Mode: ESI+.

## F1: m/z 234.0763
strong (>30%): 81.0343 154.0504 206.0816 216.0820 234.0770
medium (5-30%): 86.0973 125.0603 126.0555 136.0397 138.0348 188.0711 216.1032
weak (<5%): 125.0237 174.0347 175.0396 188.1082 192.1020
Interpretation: Ion C12H12NO4+, likely [M+H]+ of C12H11NO4; structure open. Confidence 0.97. RT = 8.2 min.
Peak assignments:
81.0343 C5H5O+ (C7H7NO3 lost)
125.0237 C6H5O3+ (C6H7NO lost)
125.0603 C7H9O2+ (C5H3NO2 lost)
126.0555 C6H8NO2+ (C6H4O2 lost)
136.0397 C7H6NO2+ (C5H6O2 lost)
154.0504 C7H8NO3+ (C5H4O lost)
175.0396 C10H7O3+ (C2H5NO lost)
188.0711 C11H10NO2+ (CH2O2 lost)
206.0816 C11H12NO3+ (CO lost)
234.0770 precursor

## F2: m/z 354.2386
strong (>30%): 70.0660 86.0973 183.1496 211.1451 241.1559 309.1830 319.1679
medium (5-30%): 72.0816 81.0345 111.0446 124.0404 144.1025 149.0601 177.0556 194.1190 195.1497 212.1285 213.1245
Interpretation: Ion C18H32N3O4+, likely [M+H]+ of C18H31N3O4; structure open. Confidence 0.97. RT = 8.2 min.
Peak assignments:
70.0660 C4H8N+
72.0816 C4H10N+
81.0345 C5H5O+
86.0973 C5H12N+
111.0446 C6H7O2+
124.0404 C6H6NO2+
144.1025 C7H14NO2+
149.0601 C9H9O2+
177.0556 C10H9O3+ (C8H23N3O lost)
183.1496 C10H19N2O+ (C8H13NO3 lost)
194.1190 C11H16NO2+ (C7H16N2O2 lost)
195.1497 C11H19N2O+ (C7H13NO3 lost)
211.1451 C11H19N2O2+ (C7H13NO2 lost)
212.1285 C11H18NO3+ (C7H14N2O lost)
213.1245 C10H17N2O3+ (C8H15NO lost)
241.1559 C12H21N2O3+ (C6H11NO lost)
309.1830 C16H25N2O4+ (C2H7N lost)

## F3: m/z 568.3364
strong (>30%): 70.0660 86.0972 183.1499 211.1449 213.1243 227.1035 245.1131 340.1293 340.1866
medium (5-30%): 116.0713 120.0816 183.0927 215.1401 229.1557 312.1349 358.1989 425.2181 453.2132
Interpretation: Ion C27H46N5O8+, likely [M+H]+ of C27H45N5O8; structure open. Confidence 0.93. RT = 8.2 min.
Peak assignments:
70.0660 C4H8N+
86.0972 C5H12N+
116.0713 C5H10NO2+
120.0816 C8H10N+
183.0927 C12H11N2+
183.1499 C10H19N2O+
211.1449 C11H19N2O2+
213.1243 C10H17N2O3+
215.1401 C10H19N2O3+
227.1035 C10H15N2O4+
229.1557 C11H21N2O3+
245.1131 C8H15N5O4+•
312.1349 C17H18N3O3+
358.1989 C16H28N3O6+
425.2181 C22H33O8+ (C5H13N5 lost)
453.2132 C21H31N3O8+•

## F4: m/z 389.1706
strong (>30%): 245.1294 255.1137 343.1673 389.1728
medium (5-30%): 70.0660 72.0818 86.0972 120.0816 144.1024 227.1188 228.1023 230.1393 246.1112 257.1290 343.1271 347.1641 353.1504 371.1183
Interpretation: Level 4: C20H24N2O6 | [M+H]+. RT = 8.2 min.
Peak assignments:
70.0660 C4H8N+
72.0818 C4H10N+
86.0972 C5H12N+
120.0816 C8H10N+
144.1024 C7H14NO2+
227.1188 C14H15N2O+ (C6H10O5 lost)
228.1023 C14H14NO2+ (C6H11NO4 lost)
230.1393 C11H20NO4+ (C9H5NO2 lost)
245.1294 C14H17N2O2+ (C6H8O4 lost)
255.1137 C15H15N2O2+ (C5H10O4 lost)
257.1290 C15H17N2O2+ (C5H8O4 lost)
343.1673 C19H23N2O4+ (CH2O2 lost)
353.1504 C20H21N2O4+ (2 H2O lost)
389.1728 precursor

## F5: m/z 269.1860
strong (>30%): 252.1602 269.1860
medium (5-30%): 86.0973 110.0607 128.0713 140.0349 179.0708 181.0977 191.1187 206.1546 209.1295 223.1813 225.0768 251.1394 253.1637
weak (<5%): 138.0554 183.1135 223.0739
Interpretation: Composition C14H25N2O3+; not identified further. Confidence 0.98. RT = 8.2 min.
Peak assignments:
86.0973 C5H12N+ (C9H13NO3 lost)
110.0607 C6H8NO+ (C8H17NO2 lost)
128.0713 C6H10NO2+ (C8H15NO lost)
138.0554 C7H8NO2+ (C7H17NO lost)
140.0349 C6H6NO3+ (C8H19N lost)
181.0977 C9H13N2O2+ (C5H12O lost)
183.1135 C9H15N2O2+ (C5H10O lost)
191.1187 C11H15N2O+ (C3H10O2 lost)
206.1546 C13H20NO+ (CH5NO2 lost)
209.1295 C11H17N2O2+ (C3H8O lost)
223.1813 C13H23N2O+ (CH2O2 lost)
252.1602 C14H22NO3+ (NH3 lost)
269.1860 precursor

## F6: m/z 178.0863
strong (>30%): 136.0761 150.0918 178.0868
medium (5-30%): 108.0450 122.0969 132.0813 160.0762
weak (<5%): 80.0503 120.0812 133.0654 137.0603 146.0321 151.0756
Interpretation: Composition C10H12NO2+; not identified further. Possibly formed in the source. Confidence 0.99. RT = 8.3 min.
Peak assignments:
80.0503 C5H6N+ (C5H6O2 lost)
108.0450 C6H6NO+ (C4H6O lost)
120.0812 C8H10N+ (C2H2O2 lost)
122.0969 C8H12N+ (C2O2 lost)
132.0813 C9H10N+ (CH2O2 lost)
133.0654 C9H9O+ (CH3NO lost)
136.0761 C8H10NO+ (C2H2O lost)
137.0603 C8H9O2+ (C2H3N lost)
150.0918 C9H12NO+ (CO lost)
151.0756 C9H11O2+ (HCN lost)
160.0762 C10H10NO+ (H2O lost)
178.0868 precursor

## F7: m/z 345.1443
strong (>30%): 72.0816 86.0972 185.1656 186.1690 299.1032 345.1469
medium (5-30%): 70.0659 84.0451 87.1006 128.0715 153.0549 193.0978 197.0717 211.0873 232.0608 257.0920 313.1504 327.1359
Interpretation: Composition C18H21N2O5+; not identified further. Confidence 0.91. RT = 8.3 min.
Peak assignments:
70.0659 C4H8N+
72.0816 C4H10N+
84.0451 C4H6NO+
86.0972 C5H12N+
128.0715 C6H10NO2+
153.0549 C8H9O3+ (C10H12N2O2 lost)
193.0978 C10H13N2O2+ (C8H8O3 lost)
197.0717 C12H9N2O+ (C6H12O4 lost)
211.0873 C13H11N2O+ (C5H10O4 lost)
232.0608 C12H10NO4+ (C6H11NO lost)
299.1032 C16H15N2O4+ (C2H6O lost)
327.1359 C18H19N2O4+ (H2O lost)
345.1469 precursor

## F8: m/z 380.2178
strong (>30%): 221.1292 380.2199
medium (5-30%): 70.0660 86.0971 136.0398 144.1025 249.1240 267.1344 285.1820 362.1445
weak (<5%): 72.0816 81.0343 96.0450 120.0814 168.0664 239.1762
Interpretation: Composition C19H30N3O5+; not identified further. Confidence 0.96. RT = 8.3 min.
Peak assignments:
70.0660 C4H8N+
72.0816 C4H10N+
81.0343 C5H5O+
86.0971 C5H12N+
96.0450 C5H6NO+
120.0814 C8H10N+
136.0398 C7H6NO2+
144.1025 C7H14NO2+
168.0664 C8H10NO3+
221.1292 C12H17N2O2+ (C7H13NO3 lost)
239.1762 C13H23N2O2+ (C6H7NO3 lost)
249.1240 C13H17N2O3+ (C6H13NO2 lost)
267.1344 C13H19N2O4+ (C6H11NO lost)
285.1820 C14H25N2O4+ (C5H5NO lost)
380.2199 precursor

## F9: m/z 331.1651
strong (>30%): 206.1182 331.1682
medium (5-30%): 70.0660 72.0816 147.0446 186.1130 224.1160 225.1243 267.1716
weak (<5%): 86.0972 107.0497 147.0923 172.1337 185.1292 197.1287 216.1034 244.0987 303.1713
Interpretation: Composition C18H23N2O4+; not identified further. Confidence 0.98. RT = 8.3 min.
Peak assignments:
70.0660 C4H8N+
72.0816 C4H10N+
86.0972 C5H12N+
107.0497 C7H7O+
147.0446 C9H7O2+ (C9H16N2O2 lost)
147.0923 C9H11N2+ (C9H12O4 lost)
172.1337 C9H18NO2+ (C9H5NO2 lost)
185.1292 C9H17N2O2+ (C9H6O2 lost)
186.1130 C9H16NO3+ (C9H7NO lost)
197.1287 C10H17N2O2+ (C8H6O2 lost)
206.1182 C12H16NO2+ (C6H7NO2 lost)
216.1034 C13H14NO2+ (C5H9NO2 lost)
225.1243 C11H17N2O3+ (C7H6O lost)
244.0987 C14H14NO3+ (C4H9NO lost)
303.1713 C17H23N2O3+ (CO lost)
331.1682 precursor

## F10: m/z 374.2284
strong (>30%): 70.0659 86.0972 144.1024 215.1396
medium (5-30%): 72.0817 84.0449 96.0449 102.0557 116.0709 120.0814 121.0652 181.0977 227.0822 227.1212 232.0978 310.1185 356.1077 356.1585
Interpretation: Ion C17H32N3O6+, likely [M+H]+ of C17H31N3O6; structure open. Confidence 0.95. RT = 8.3 min.
Peak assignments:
70.0659 C4H8N+
72.0817 C4H10N+
84.0449 C4H6NO+
86.0972 C5H12N+
96.0449 C5H6NO+
102.0557 C4H8NO2+
116.0709 C5H10NO2+
120.0814 C8H10N+
121.0652 C8H9O+
144.1024 C7H14NO2+
181.0977 C9H13N2O2+ (C8H19NO4 lost)
215.1396 C10H19N2O3+ (C7H13NO3 lost)

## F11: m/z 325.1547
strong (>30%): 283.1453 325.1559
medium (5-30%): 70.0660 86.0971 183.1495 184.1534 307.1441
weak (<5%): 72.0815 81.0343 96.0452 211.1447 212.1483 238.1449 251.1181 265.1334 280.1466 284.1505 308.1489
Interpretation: Composition C19H21N2O3+; not identified further. Confidence 0.92. RT = 8.3 min.
Peak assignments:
70.0660 C4H8N+
72.0815 C4H10N+
81.0343 C5H5O+
86.0971 C5H12N+
96.0452 C5H6NO+
251.1181 C16H15N2O+ (C3H6O2 lost)
283.1453 C17H19N2O2+ (C2H2O lost)
325.1559 precursor

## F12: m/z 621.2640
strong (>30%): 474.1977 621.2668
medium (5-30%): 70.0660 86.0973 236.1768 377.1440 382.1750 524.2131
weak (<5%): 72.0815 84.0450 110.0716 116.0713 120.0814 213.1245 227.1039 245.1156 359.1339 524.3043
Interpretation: C32H38FN6O4S+ fits the precursor and fragments; [M+H]+ of C32H37FN6O4S. Structure not assigned. RT = 8.3 min.
Peak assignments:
70.0660 C4H8N+
72.0815 C4H10N+
84.0450 C4H6NO+
86.0973 C5H12N+
110.0716 C5H8N3+
116.0713 C5H10NO2+
120.0814 C8H10N+
227.1039 C10H15N2O4+
236.1768 C13H22N3O+
245.1156 C11H13N6O+
524.3043 C32H38N5O2+ (FNO2S lost)
621.2668 precursor

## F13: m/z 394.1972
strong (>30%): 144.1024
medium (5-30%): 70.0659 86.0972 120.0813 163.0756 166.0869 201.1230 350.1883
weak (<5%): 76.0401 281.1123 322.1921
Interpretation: Ion C19H28N3O6+, likely [M+H]+ of C19H27N3O6; structure open. Confidence 0.95. RT = 8.3 min.
Peak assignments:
70.0659 C4H8N+
76.0401 C2H6NO2+
86.0972 C5H12N+
120.0813 C8H10N+
144.1024 C7H14NO2+
163.0756 C10H11O2+
166.0869 C9H12NO2+

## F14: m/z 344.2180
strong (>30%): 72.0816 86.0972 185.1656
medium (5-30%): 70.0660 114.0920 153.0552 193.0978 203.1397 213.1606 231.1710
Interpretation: Ion C16H30N3O5+, likely [M+H]+ of C16H29N3O5; structure open. Confidence 0.99. RT = 8.3 min.
Peak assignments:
70.0660 C4H8N+
72.0816 C4H10N+
86.0972 C5H12N+
114.0920 C6H12NO+
153.0552 C8H9O3+ (C8H21N3O2 lost)
185.1656 C10H21N2O+ (C6H9NO4 lost)
203.1397 C9H19N2O3+ (C7H11NO2 lost)
213.1606 C11H21N2O2+ (C5H9NO3 lost)
231.1710 C11H23N2O3+ (C5H7NO2 lost)

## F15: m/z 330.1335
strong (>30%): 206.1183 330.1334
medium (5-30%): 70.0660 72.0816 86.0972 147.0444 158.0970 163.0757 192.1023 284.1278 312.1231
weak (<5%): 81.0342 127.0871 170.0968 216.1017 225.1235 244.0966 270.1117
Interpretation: Tentative composition C18H20NO5+. Confidence 0.72. RT = 8.3 min.
Peak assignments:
70.0660 C4H8N+
72.0816 C4H10N+
81.0342 C5H5O+
86.0972 C5H12N+
147.0444 C9H7O2+ (C9H13NO3 lost)
158.0970 C11H12N+ (C7H8O5 lost)
163.0757 C10H11O2+ (C8H9NO3 lost)
170.0968 C12H12N+ (C6H8O5 lost)
192.1023 C11H14NO2+ (C7H6O3 lost)
206.1183 C12H16NO2+ (C6H4O3 lost)
330.1334 precursor

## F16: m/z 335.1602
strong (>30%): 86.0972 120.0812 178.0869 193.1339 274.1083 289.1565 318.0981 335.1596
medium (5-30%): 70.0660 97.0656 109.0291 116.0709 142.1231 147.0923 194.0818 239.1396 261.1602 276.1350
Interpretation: Ion C17H23N2O5+, likely [M+H]+ of C17H22N2O5; structure open. Confidence 0.83. RT = 8.3 min.
Peak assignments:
70.0660 C4H8N+
86.0972 C5H12N+
97.0656 C6H9O+
109.0291 C6H5O2+
116.0709 C5H10NO2+
120.0812 C8H10N+
142.1231 C8H16NO+ (C9H7NO4 lost)
147.0923 C9H11N2+ (C8H12O5 lost)
178.0869 C10H12NO2+ (C7H11NO3 lost)
193.1339 C11H17N2O+ (C6H6O4 lost)
194.0818 C10H12NO3+ (C7H11NO2 lost)
239.1396 C12H19N2O3+ (C5H4O2 lost)
261.1602 C15H21N2O2+ (C2H2O3 lost)
274.1083 C15H16NO4+ (C2H7NO lost)
289.1565 C16H21N2O3+ (CH2O2 lost)
335.1596 precursor

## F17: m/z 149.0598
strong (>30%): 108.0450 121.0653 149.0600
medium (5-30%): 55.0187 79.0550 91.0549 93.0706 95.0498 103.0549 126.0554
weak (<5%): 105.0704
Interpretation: Composition C9H9O2+; not identified further. Confidence 1.00. RT = 8.3 min.
Peak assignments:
55.0187 C3H3O+ (C6H6O lost)
79.0550 C6H7+ (C3H2O2 lost)
91.0549 C7H7+ (C2H2O2 lost)
93.0706 C7H9+ (C2O2 lost)
95.0498 C6H7O+ (C3H2O lost)
103.0549 C8H7+ (CH2O2 lost)
105.0704 C8H9+ (CO2 lost)
121.0653 C8H9O+ (CO lost)
149.0600 precursor

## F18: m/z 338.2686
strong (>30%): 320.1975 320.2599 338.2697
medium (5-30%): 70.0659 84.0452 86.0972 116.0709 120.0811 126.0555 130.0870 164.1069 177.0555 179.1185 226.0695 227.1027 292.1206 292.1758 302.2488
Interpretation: Composition C20H36NO3+; not identified further. Confidence 0.99. RT = 8.3 min.
Peak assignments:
70.0659 C4H8N+
84.0452 C4H6NO+
86.0972 C5H12N+
116.0709 C5H10NO2+
120.0811 C8H10N+
126.0555 C6H8NO2+
130.0870 C6H12NO2+
164.1069 C10H14NO+ (C10H22O2 lost)
302.2488 C20H32NO+ (2 H2O lost)
320.2599 C20H34NO2+ (H2O lost)
338.2697 precursor

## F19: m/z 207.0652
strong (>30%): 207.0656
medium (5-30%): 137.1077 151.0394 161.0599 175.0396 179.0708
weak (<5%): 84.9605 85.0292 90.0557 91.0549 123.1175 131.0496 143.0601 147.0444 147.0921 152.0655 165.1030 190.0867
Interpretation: Composition C11H11O4+; not identified further. Confidence 1.00. RT = 8.4 min.
Candidates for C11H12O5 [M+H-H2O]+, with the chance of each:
4-(4-hydroxy-3-methoxyphenyl)-4-oxobutanoic acid, COc1cc(C(=O)CCC(=O)O)ccc1O: 0.14
other: 0.86
Peak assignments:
85.0292 C4H5O2+ (C7H6O2 lost)
91.0549 C7H7+ (C4H4O4 lost)
131.0496 C9H7O+ (C2H4O3 lost)
147.0444 C9H7O2+ (C2H4O2 lost)
151.0394 C8H7O3+ (C3H4O lost)
161.0599 C10H9O2+ (CH2O2 lost)
175.0396 C10H7O3+ (CH4O lost)
179.0708 C10H11O3+ (CO lost)
207.0656 precursor

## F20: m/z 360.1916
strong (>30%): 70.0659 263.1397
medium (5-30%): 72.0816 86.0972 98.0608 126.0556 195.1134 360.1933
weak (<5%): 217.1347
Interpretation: Composition C19H26N3O4+; not identified further. Class: Polypeptides. Confidence 1.00. RT = 8.4 min.
Peak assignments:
70.0659 C4H8N+
72.0816 C4H10N+
86.0972 C5H12N+
98.0608 C5H8NO+
126.0556 C6H8NO2+
195.1134 C10H15N2O2+ (C9H11NO2 lost)
217.1347 C13H17N2O+ (C6H9NO3 lost)
263.1397 C14H19N2O3+ (C5H7NO lost)
360.1933 precursor

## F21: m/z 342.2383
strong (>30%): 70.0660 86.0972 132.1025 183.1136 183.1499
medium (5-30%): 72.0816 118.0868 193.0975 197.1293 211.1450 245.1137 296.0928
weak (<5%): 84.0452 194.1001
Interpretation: Ion C17H32N3O4+, likely [M+H]+ of C17H31N3O4; structure open. Confidence 0.97. RT = 8.4 min.
Peak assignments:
70.0660 C4H8N+
72.0816 C4H10N+
84.0452 C4H6NO+
86.0972 C5H12N+
118.0868 C5H12NO2+
132.1025 C6H14NO2+
183.1136 C9H15N2O2+ (C8H17NO2 lost)
183.1499 C10H19N2O+ (C7H13NO3 lost)
197.1293 C10H17N2O2+ (C7H15NO2 lost)
211.1450 C11H19N2O2+ (C6H13NO2 lost)

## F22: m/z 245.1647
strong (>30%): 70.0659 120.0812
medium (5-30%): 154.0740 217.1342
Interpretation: Composition C15H21N2O+; not identified further. Confidence 0.99. RT = 8.4 min.
Peak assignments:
70.0659 C4H8N+ (C11H13NO lost)
120.0812 C8H10N+ (C7H11NO lost)
217.1342 C13H17N2O+ (C2H4 lost)

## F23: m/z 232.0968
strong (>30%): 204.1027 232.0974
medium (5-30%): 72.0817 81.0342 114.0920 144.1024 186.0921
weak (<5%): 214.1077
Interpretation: Composition C13H14NO3+; not identified further. Confidence 1.00. RT = 8.4 min.
Peak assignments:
81.0342 C5H5O+ (C8H9NO2 lost)
186.0921 C12H12NO+ (CH2O2 lost)
204.1027 C12H14NO2+ (CO lost)
232.0974 precursor

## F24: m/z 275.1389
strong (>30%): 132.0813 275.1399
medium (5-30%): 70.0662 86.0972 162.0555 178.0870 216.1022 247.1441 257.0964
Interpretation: Composition C15H19N2O3+; not identified further. Confidence 1.00. RT = 8.4 min.
Peak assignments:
70.0662 C4H8N+
86.0972 C5H12N+ (C10H7NO3 lost)
132.0813 C9H10N+ (C6H9NO3 lost)
162.0555 C9H8NO2+ (C6H11NO lost)
178.0870 C10H12NO2+ (C5H7NO lost)
216.1022 C13H14NO2+ (C2H5NO lost)
275.1399 precursor

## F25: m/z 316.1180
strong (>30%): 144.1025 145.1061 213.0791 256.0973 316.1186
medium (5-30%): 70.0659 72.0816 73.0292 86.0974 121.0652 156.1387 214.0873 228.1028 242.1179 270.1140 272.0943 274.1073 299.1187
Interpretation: Composition C17H18NO5+; not identified further. Confidence 1.00. RT = 8.4 min.
Peak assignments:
70.0659 C4H8N+
72.0816 C4H10N+
73.0292 C3H5O2+
86.0974 C5H12N+
121.0652 C8H9O+ (C9H9NO4 lost)
213.0791 C13H11NO2+•
214.0873 C13H12NO2+ (C4H6O3 lost)
228.1028 C14H14NO2+ (C3H4O3 lost)
242.1179 C15H16NO2+ (C2H2O3 lost)
256.0973 C15H14NO3+ (C2H4O2 lost)
270.1140 C16H16NO3+ (CH2O2 lost)
316.1186 precursor

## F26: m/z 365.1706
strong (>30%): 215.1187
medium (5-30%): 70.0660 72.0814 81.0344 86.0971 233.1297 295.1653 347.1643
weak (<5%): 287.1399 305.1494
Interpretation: Composition C18H25N2O6+; not identified further. Confidence 0.98. RT = 8.4 min.
Peak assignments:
70.0660 C4H8N+
72.0814 C4H10N+
81.0344 C5H5O+
86.0971 C5H12N+
215.1187 C13H15N2O+ (C5H10O5 lost)
233.1297 C13H17N2O2+ (C5H8O4 lost)
287.1399 C16H19N2O3+ (C2H6O3 lost)

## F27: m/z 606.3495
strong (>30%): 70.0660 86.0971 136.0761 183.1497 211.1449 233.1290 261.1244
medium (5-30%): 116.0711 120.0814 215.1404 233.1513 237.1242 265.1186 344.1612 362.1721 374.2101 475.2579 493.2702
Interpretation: Ion C30H48N5O8+, likely [M+H]+ of C30H47N5O8; structure open. Confidence 1.00. RT = 8.4 min.
Peak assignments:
70.0660 C4H8N+
86.0971 C5H12N+
116.0711 C5H10NO2+
120.0814 C8H10N+
136.0761 C8H10NO+
183.1497 C10H19N2O+
211.1449 C11H19N2O2+
215.1404 C10H19N2O3+
233.1290 C13H17N2O2+
233.1513 C10H21N2O4+
237.1242 C12H17N2O3+
261.1244 C14H17N2O3+
265.1186 C13H17N2O4+
344.1612 C18H22N3O4+
362.1721 C18H24N3O5+
374.2101 C20H28N3O4+
475.2579 C24H35N4O6+ (C6H13NO2 lost)

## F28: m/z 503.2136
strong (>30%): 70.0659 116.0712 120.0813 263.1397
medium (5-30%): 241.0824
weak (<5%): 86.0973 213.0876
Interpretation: Composition C24H31N4O8+; not identified further. Confidence 0.99. RT = 8.4 min.
Peak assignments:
70.0659 C4H8N+
86.0973 C5H12N+
116.0712 C5H10NO2+
120.0813 C8H10N+
213.0876 C9H13N2O4+
241.0824 C10H13N2O5+
263.1397 C14H19N2O3+

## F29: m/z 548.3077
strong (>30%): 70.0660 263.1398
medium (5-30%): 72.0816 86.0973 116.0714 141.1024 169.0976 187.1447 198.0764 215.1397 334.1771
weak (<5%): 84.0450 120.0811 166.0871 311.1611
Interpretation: Ion C27H42N5O7+, likely [M+H]+ of C27H41N5O7; structure open. Confidence 0.99. RT = 8.4 min.
Candidates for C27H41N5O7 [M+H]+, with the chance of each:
CCC(C)C(NC(=O)C(N)C(C)O)C(=O)NC(C)C(=O)N1CCCC1C(=O)NC(Cc1ccccc1)C(=O)O (in silico): 0.05
CC(C)CC(NC(=O)C(N)C(C)O)C(=O)NC(C)C(=O)N1CCCC1C(=O)NC(Cc1ccccc1)C(=O)O (in silico): 0.05
other: 0.90
Peak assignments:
70.0660 C4H8N+
72.0816 C4H10N+
84.0450 C4H6NO+
86.0973 C5H12N+
116.0714 C5H10NO2+
120.0811 C8H10N+
141.1024 C7H13N2O+
166.0871 C9H12NO2+
169.0976 C8H13N2O2+
187.1447 C9H19N2O2+
198.0764 C9H12NO4+
215.1397 C10H19N2O3+
263.1398 C14H19N2O3+
311.1611 C15H23N2O5+
334.1771 C17H24N3O4+

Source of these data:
Source given for the study: cereal vinegar sediment (food)
MS platform: Q Exactive HF-X
Sample: material: cereal vinegar sediment; method: positive mode, HSS T3, Q Exactive HF-X; extract: 80% methanol
Dataset: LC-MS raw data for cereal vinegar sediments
Tags: cereal vinegar sediment, LC-MS
Repository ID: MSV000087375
